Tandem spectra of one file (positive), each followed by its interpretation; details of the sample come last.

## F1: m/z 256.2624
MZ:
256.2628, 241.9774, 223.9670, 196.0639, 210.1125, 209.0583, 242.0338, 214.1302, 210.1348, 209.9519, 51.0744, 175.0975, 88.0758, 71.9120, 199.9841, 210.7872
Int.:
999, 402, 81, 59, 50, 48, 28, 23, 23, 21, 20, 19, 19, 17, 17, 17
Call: No confident match or formula. RT 27.2 min.

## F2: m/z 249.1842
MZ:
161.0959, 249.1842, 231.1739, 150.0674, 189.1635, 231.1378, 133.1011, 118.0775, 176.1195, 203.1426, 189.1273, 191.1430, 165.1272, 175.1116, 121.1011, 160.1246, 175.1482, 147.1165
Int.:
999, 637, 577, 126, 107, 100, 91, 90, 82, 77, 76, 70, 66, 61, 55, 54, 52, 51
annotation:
C11H13O+ loss of C5H12O, C16H25O2+ (precursor), C16H23O+ loss of H2O, -, C14H21+ loss of C2H4O2, -, C10H13+ loss of C6H12O2, -, -, C14H19O+ loss of C2H6O, C13H17O+ loss of C3H8O, C13H19O+ loss of C3H6O, C11H17O+ loss of C5H8O, C12H15O+ loss of C4H10O, C9H13+ loss of C7H12O2, -, C13H19+ loss of C3H6O2, C11H15+ loss of C5H10O2
Call: Ion formula C16H25O2+; adduct and structure open. RT 27.2 min.

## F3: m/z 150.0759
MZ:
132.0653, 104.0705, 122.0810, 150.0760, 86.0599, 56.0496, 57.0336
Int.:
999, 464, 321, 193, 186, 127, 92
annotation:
C5H10NO3+ loss of H2O, C4H10NO2+ loss of CH2O2, C4H12NO3+ loss of CO, C5H12NO4+ (precursor), C4H8NO+ loss of CH2O2 + H2O, C3H6N+ loss of C2H6O4, C3H5O+ loss of C2H7NO3
Call: Ion C5H12NO4+, likely [M+H]+ of C5H11NO4; structure open. RT 27.3 min.
Structure candidates for C5H11NO4 [M+H]+, most likely first: N-[1,3-dihydroxy-2-(hydroxymethyl)propan-2-yl]formamide, O=CNC(CO)(CO)CO: 17% | N-(2,3,4-trihydroxybutyl)formamide, O=CNCC(O)C(O)CO: 6% | none of these: 77%

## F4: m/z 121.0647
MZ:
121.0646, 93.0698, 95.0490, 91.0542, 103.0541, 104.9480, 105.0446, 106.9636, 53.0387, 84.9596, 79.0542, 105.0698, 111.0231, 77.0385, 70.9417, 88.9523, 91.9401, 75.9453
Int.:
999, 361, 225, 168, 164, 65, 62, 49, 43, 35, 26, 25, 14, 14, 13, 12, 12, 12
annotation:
C8H9O+ (precursor), C7H9+ loss of CO, C6H7O+ loss of C2H2, C7H7+ loss of CH2O, C8H7+ loss of H2O, -, -, -, C4H5+ loss of C4H4O, -, C6H7+ loss of C2H2O, -, -, -, -, -, -, -
Call: Ion formula C8H9O+; adduct and structure open. RT 27.3 min.

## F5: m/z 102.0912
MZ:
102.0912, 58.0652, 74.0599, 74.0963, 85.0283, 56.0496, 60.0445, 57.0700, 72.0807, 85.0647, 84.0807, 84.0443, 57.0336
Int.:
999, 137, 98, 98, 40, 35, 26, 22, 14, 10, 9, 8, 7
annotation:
C5H12NO+ (precursor), C3H8N+ loss of C2H4O, C3H8NO+ loss of C2H4, C4H12N+ loss of CO, -, C3H6N+ loss of C2H6O, C2H6NO+ loss of C3H6, C4H9+ loss of CH3NO, C4H10N+ loss of CH2O, C5H9O+ loss of NH3, C5H10N+ loss of H2O, -, C3H5O+ loss of C2H7N
Call: Ion formula C5H12NO+; adduct and structure open. RT 27.3 min.

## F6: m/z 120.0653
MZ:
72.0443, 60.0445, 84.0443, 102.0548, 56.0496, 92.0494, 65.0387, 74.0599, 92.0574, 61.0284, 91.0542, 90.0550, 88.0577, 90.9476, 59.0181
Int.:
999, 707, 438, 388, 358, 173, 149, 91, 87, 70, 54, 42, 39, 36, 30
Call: Unknown. RT 27.3 min.

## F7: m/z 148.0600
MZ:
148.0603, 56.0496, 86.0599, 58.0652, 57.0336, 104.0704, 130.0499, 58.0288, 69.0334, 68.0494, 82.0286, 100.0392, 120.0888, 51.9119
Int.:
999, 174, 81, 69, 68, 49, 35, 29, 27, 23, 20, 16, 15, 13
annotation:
C5H10NO4+ (precursor), C3H6N+ loss of C2H4O4, C4H8NO+ loss of CH2O3, C3H8N+ loss of C2H2O4, C3H5O+ loss of C2H5NO3, C4H10NO2+ loss of CO2, C5H8NO3+ loss of H2O, C2H4NO+ loss of C3H6O3, C4H5O+ loss of CH5NO3, C4H6N+ loss of CH4O4, C4H4NO+ loss of CH6O3, C4H6NO2+ loss of CH4O2, -, -
Call: Ion C5H10NO4+, likely [M+H]+ of C5H9NO4; structure open. RT 27.3 min.
Structure candidates for C5H9NO4 [M+H]+, most likely first: 4,4-bis(hydroxymethyl)-1,3-oxazolidin-2-one, O=C1NC(CO)(CO)CO1: 6% | 5-[(1R)-1,2-dihydroxyethyl]-1,3-oxazolidin-2-one, O=C1NCC(C(O)CO)O1: 4% | 4,5-bis(hydroxymethyl)-1,3-oxazolidin-2-one, O=C1NC(CO)C(CO)O1: 4% | 5,5-bis(hydroxymethyl)-1,3-oxazolidin-2-one, O=C1NCC(CO)(CO)O1: 3% | none of these: 83%

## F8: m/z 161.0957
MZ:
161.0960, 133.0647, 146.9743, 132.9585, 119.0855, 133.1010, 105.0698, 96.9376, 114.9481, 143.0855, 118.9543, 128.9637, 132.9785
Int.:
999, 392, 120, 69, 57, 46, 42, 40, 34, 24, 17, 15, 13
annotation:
C11H13O+ (precursor), C9H9O+ loss of C2H4, -, -, C9H11+ loss of C2H2O, C10H13+ loss of CO, C8H9+ loss of C3H4O, -, -, C11H11+ loss of H2O, -, -, -
Call: Ion formula C11H13O+; adduct and structure open. RT 27.3 min.

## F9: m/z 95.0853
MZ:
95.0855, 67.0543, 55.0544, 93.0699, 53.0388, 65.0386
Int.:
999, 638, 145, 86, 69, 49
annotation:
C7H11+ (precursor), C5H7+ loss of C2H4, C4H7+ loss of C3H4, -, C4H5+ loss of C3H6, C5H5+ loss of C2H6
Call: Ion formula C7H11+; adduct and structure open. RT 27.3 min.

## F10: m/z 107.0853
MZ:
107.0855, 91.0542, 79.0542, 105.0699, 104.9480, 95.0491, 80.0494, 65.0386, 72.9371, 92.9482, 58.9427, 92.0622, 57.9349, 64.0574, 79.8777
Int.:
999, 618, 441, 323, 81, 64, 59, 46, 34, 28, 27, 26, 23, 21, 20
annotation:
C8H11+ (precursor), C7H7+ loss of CH4, C6H7+ loss of C2H4, -, -, -, -, C5H5+ loss of C3H6, -, -, -, -, -, -, -
Call: Ion formula C8H11+; adduct and structure open. RT 27.3 min.
Structure candidates for C8H12O [M+H-H2O]+, most likely first: 2,5-dimethylcyclohexa-2,4-dien-1-ol, CC1=CC=C(C)C(O)C1: 7% | 1,5-dimethylcyclohexa-2,4-dien-1-ol, CC1=CC=CC(C)(O)C1: 6% | 1,4-dimethylcyclohexa-2,4-dien-1-ol, CC1=CCC(C)(O)C=C1: 5% | none of these: 82%

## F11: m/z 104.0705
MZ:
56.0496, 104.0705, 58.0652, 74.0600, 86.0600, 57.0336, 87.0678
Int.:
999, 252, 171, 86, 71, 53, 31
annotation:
C3H6N+ loss of CH4O2, C4H10NO2+ (precursor), C3H8N+ loss of CH2O2, C3H8NO+ loss of CH2O, C4H8NO+ loss of H2O, C3H5O+ loss of CH5NO, -
Call: Ion formula C4H10NO2+; adduct and structure open. RT 27.3 min.

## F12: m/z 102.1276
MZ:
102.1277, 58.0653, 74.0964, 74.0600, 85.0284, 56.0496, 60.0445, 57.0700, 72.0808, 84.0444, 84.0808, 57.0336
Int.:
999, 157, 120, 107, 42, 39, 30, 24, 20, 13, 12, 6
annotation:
C6H16N+ (precursor), C3H8N+ loss of C3H8, C4H12N+ loss of C2H4, -, -, -, -, C4H9+ loss of C2H7N, C4H10N+ loss of C2H6, -, -, -
Call: Ion C6H16N+, likely [M+H]+ of C6H15N; structure open. RT 27.3 min.
Structure candidates for C6H15N [M+H]+, most likely first: Triethylamine, CCN(CC)CC: 44% | none of these: 56%

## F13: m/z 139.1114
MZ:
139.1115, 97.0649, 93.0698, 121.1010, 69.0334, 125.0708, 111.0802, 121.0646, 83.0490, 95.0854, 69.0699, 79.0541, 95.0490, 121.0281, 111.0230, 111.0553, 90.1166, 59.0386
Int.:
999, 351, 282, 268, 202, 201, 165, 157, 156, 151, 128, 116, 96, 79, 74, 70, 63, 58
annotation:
C9H15O+ (precursor), C6H9O+ loss of C3H6, C7H9+ loss of C2H6O, C9H13+ loss of H2O, C4H5O+ loss of C5H10, -, C7H11O+ loss of C2H4, -, C5H7O+ loss of C4H8, C7H11+ loss of C2H4O, C5H9+ loss of C4H6O, C6H7+ loss of C3H8O, C6H7O+ loss of C3H8, -, -, -, -, -
Call: Ion formula C9H15O+; adduct and structure open. RT 27.4 min.

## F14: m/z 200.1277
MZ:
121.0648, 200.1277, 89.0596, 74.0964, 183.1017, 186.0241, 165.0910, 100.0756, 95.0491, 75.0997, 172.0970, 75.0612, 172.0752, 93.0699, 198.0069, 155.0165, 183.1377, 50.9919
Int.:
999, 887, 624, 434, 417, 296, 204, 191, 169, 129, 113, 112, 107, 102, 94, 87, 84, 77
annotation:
C8H9O+ loss of C2H9NO2, C10H18NO3+ (precursor), C4H9O2+ loss of C6H9NO, -, C10H15O3+ loss of NH3, -, C10H13O2+ loss of H2O + NH3, -, C6H7O+ loss of C4H11NO2, -, C8H14NO3+ loss of C2H4, -, -, C7H9+ loss of C3H9NO3, -, -, -, -
Call: Ion formula C10H18NO3+; adduct and structure open. RT 27.4 min.

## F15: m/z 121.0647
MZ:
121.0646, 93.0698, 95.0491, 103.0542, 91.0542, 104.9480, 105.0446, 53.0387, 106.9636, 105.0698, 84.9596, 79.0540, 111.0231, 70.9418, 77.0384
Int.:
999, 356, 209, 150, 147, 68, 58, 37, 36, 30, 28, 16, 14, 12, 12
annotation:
C8H9O+ (precursor), C7H9+ loss of CO, C6H7O+ loss of C2H2, C8H7+ loss of H2O, C7H7+ loss of CH2O, -, -, C4H5+ loss of C4H4O, -, -, -, C6H7+ loss of C2H2O, -, -, -
Call: Ion formula C8H9O+; adduct and structure open. RT 27.4 min.

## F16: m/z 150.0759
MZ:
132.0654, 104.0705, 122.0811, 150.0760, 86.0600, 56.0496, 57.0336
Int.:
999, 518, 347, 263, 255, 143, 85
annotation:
C5H10NO3+ loss of H2O, C4H10NO2+ loss of CH2O2, C4H12NO3+ loss of CO, C5H12NO4+ (precursor), C4H8NO+ loss of CH2O2 + H2O, C3H6N+ loss of C2H6O4, C3H5O+ loss of C2H7NO3
Call: Ion C5H12NO4+, likely [M+H]+ of C5H11NO4; structure open. Likely class: Carboxylic acids and derivatives. RT 27.4 min.
Structure candidates for C5H11NO4 [M+H]+, most likely first: N-[1,3-dihydroxy-2-(hydroxymethyl)propan-2-yl]formamide, O=CNC(CO)(CO)CO: 48% | N-(2,3,4-trihydroxybutyl)formamide, O=CNCC(O)C(O)CO: 10% | none of these: 42%

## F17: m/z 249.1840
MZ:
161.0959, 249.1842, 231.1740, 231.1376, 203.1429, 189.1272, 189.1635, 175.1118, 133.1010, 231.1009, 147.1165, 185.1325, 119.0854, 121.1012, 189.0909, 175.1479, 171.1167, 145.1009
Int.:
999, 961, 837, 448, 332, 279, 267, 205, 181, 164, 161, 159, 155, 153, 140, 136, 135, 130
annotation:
C11H13O+ loss of C5H12O, C16H25O2+ (precursor), C16H23O+ loss of H2O, -, C14H19O+ loss of C2H6O, C13H17O+ loss of C3H8O, C14H21+ loss of C2H4O2, C12H15O+ loss of C4H10O, C10H13+ loss of C6H12O2, -, C11H15+ loss of C5H10O2, C14H17+ loss of C2H8O2, C9H11+ loss of C7H14O2, C9H13+ loss of C7H12O2, -, C13H19+ loss of C3H6O2, C13H15+ loss of C3H10O2, C11H13+ loss of C5H12O2
Call: Ion formula C16H25O2+; adduct and structure open. RT 27.4 min.

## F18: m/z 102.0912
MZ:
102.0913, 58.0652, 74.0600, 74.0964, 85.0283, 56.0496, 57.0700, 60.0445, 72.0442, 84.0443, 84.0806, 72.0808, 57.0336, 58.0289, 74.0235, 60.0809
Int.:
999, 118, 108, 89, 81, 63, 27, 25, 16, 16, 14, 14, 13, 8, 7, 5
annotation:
C5H12NO+ (precursor), C3H8N+ loss of C2H4O, C3H8NO+ loss of C2H4, C4H12N+ loss of CO, -, C3H6N+ loss of C2H6O, C4H9+ loss of CH3NO, C2H6NO+ loss of C3H6, C3H6NO+ loss of C2H6, -, C5H10N+ loss of H2O, C4H10N+ loss of CH2O, C3H5O+ loss of C2H7N, C2H4NO+ loss of C3H8, -, C3H10N+ loss of C2H2O
Call: Ion formula C5H12NO+; adduct and structure open. RT 27.5 min.

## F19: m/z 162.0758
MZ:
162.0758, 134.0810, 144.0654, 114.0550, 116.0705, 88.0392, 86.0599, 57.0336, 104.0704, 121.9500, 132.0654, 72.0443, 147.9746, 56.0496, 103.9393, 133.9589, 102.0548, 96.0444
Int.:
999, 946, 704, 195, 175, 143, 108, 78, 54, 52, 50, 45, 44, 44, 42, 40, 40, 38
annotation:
C6H12NO4+ (precursor), C5H12NO3+ loss of CO, C6H10NO3+ loss of H2O, C5H8NO2+ loss of CH4O2, C5H10NO2+ loss of CH2O2, C3H6NO2+ loss of C3H6O2, C4H8NO+ loss of C2H4O3, C3H5O+ loss of C3H7NO3, C4H10NO2+ loss of C2H2O2, -, C5H10NO3+ loss of CH2O, C3H6NO+ loss of C3H6O3, -, C3H6N+ loss of C3H6O4, -, -, C4H8NO2+ loss of C2H4O2, C5H6NO+ loss of CH6O3
Call: Ion C6H12NO4+, likely [M+H]+ of C6H11NO4; structure open. RT 27.5 min.

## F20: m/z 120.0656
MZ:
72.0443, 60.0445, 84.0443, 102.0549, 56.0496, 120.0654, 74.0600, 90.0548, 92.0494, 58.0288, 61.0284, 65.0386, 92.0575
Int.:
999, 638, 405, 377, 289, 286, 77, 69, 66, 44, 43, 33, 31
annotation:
C3H6NO+ loss of CH4O2, C2H6NO+ loss of C2H4O2, C4H6NO+ loss of 2 H2O, C4H8NO2+ loss of H2O, C3H6N+ loss of CH2O2 + H2O, C4H10NO3+ (precursor), C3H8NO+ loss of CH2O2, C3H8NO2+ loss of CH2O, -, C2H4NO+ loss of C2H6O2, C2H5O2+ loss of C2H5NO, -, -
Call: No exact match. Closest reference: Glucosamine, NC1C(O)OC(CO)C(O)C1O ([M+H-H2O]+ 162.0761), shifted by -42.0106 (-C2H2O). Ion formula C4H10NO3+. The link is tentative. RT 27.5 min.

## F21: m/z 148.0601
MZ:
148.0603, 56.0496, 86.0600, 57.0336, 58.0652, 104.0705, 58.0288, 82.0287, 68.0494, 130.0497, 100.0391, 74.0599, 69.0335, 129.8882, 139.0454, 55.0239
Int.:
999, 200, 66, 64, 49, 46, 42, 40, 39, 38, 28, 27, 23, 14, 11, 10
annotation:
C5H10NO4+ (precursor), C3H6N+ loss of C2H4O4, C4H8NO+ loss of CH2O3, C3H5O+ loss of C2H5NO3, C3H8N+ loss of C2H2O4, C4H10NO2+ loss of CO2, C2H4NO+ loss of C3H6O3, C4H4NO+ loss of CH6O3, C4H6N+ loss of CH4O4, C5H8NO3+ loss of H2O, C4H6NO2+ loss of CH4O2, C3H8NO+ loss of C2H2O3, C4H5O+ loss of CH5NO3, -, -, -
Call: Ion C5H10NO4+, likely [M+H]+ of C5H9NO4; structure open. RT 27.5 min.
Structure candidates for C5H9NO4 [M+H]+, most likely first: 4,4-bis(hydroxymethyl)-1,3-oxazolidin-2-one, O=C1NC(CO)(CO)CO1: 6% | 5-[(1R)-1,2-dihydroxyethyl]-1,3-oxazolidin-2-one, O=C1NCC(C(O)CO)O1: 4% | 4,5-bis(hydroxymethyl)-1,3-oxazolidin-2-one, O=C1NC(CO)C(CO)O1: 4% | 5,5-bis(hydroxymethyl)-1,3-oxazolidin-2-one, O=C1NCC(CO)(CO)O1: 3% | none of these: 83%

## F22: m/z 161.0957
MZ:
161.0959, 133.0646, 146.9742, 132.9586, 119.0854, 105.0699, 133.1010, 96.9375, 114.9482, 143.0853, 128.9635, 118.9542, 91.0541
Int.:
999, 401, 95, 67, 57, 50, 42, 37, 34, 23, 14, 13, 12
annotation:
C11H13O+ (precursor), C9H9O+ loss of C2H4, -, -, C9H11+ loss of C2H2O, C8H9+ loss of C3H4O, C10H13+ loss of CO, -, -, C11H11+ loss of H2O, -, -, -
Call: Ion formula C11H13O+; adduct and structure open. RT 27.5 min.

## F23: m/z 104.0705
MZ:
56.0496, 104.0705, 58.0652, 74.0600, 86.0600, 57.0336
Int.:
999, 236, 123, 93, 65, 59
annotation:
C3H6N+ loss of CH4O2, C4H10NO2+ (precursor), C3H8N+ loss of CH2O2, C3H8NO+ loss of CH2O, C4H8NO+ loss of H2O, C3H5O+ loss of CH5NO
Call: Ion formula C4H10NO2+; adduct and structure open. RT 27.5 min.

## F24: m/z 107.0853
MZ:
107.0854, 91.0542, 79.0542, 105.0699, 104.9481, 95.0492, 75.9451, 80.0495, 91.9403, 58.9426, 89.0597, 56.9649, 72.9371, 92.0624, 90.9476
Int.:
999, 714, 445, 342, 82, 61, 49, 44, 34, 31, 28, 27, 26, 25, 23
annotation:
C8H11+ (precursor), C7H7+ loss of CH4, C6H7+ loss of C2H4, -, -, -, -, -, -, -, -, -, -, -, -
Call: Ion formula C8H11+; adduct and structure open. RT 27.5 min.
Structure candidates for C8H12O [M+H-H2O]+, most likely first: 2,5-dimethylcyclohexa-2,4-dien-1-ol, CC1=CC=C(C)C(O)C1: 7% | 1,5-dimethylcyclohexa-2,4-dien-1-ol, CC1=CC=CC(C)(O)C1: 6% | 1,4-dimethylcyclohexa-2,4-dien-1-ol, CC1=CCC(C)(O)C=C1: 5% | none of these: 82%

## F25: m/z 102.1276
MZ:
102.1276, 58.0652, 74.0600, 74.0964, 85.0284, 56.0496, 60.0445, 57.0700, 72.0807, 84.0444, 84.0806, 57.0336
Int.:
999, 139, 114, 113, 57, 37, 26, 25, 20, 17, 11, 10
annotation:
C6H16N+ (precursor), C3H8N+ loss of C3H8, -, C4H12N+ loss of C2H4, -, -, -, C4H9+ loss of C2H7N, C4H10N+ loss of C2H6, -, -, -
Call: Ion C6H16N+, likely [M+H]+ of C6H15N; structure open. Likely class: Organonitrogen compounds. RT 27.5 min.
Structure candidates for C6H15N [M+H]+, most likely first: Triethylamine, CCN(CC)CC: 44% | none of these: 56%

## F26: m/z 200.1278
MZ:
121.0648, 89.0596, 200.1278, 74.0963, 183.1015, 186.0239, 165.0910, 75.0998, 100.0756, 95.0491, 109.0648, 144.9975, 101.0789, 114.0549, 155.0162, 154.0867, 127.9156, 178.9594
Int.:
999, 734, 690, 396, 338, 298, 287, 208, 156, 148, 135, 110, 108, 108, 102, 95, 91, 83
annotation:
C8H9O+ loss of C2H9NO2, C4H9O2+ loss of C6H9NO, C10H18NO3+ (precursor), -, C10H15O3+ loss of NH3, -, C10H13O2+ loss of H2O + NH3, -, -, C6H7O+ loss of C4H11NO2, C7H9O+ loss of C3H9NO2, -, -, -, -, C8H12NO2+ loss of C2H6O, -, -
Call: Ion formula C10H18NO3+; adduct and structure open. RT 27.6 min.

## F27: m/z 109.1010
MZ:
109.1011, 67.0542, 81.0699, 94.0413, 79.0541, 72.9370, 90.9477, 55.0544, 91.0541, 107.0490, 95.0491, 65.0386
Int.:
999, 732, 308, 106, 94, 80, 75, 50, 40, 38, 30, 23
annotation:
C8H13+ (precursor), C5H7+ loss of C3H6, C6H9+ loss of C2H4, -, C6H7+ loss of C2H6, -, -, C4H7+ loss of C4H6, -, -, -, -
Call: Ion formula C8H13+; adduct and structure open. RT 27.6 min.

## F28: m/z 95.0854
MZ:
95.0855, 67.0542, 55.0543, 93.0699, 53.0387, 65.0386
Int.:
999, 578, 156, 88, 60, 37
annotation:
C7H11+ (precursor), C5H7+ loss of C2H4, C4H7+ loss of C3H4, -, C4H5+ loss of C3H6, C5H5+ loss of C2H6
Call: Ion formula C7H11+; adduct and structure open. RT 27.6 min.

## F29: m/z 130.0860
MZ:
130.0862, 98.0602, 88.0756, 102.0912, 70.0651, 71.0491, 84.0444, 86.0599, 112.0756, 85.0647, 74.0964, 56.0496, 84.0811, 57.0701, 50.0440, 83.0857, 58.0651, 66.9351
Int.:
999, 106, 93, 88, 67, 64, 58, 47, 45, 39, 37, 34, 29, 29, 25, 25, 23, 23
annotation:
C6H12NO2+ (precursor), C5H8NO+ loss of CH4O, C4H10NO+ loss of C2H2O, C5H12NO+ loss of CO, C4H8N+ loss of C2H4O2, C4H7O+ loss of C2H5NO, C4H6NO+ loss of C2H6O, C4H8NO+ loss of C2H4O, C6H10NO+ loss of H2O, C5H9O+ loss of CH3NO, C4H12N+ loss of C2O2, C3H6N+ loss of C3H6O2, C5H10N+ loss of CH2O2, C4H9+ loss of C2H3NO2, -, -, C3H8N+ loss of C3H4O2, -
Call: Ion formula C6H12NO2+; adduct and structure open. RT 27.6 min.

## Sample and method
Instrument: Q Exactive HF
Run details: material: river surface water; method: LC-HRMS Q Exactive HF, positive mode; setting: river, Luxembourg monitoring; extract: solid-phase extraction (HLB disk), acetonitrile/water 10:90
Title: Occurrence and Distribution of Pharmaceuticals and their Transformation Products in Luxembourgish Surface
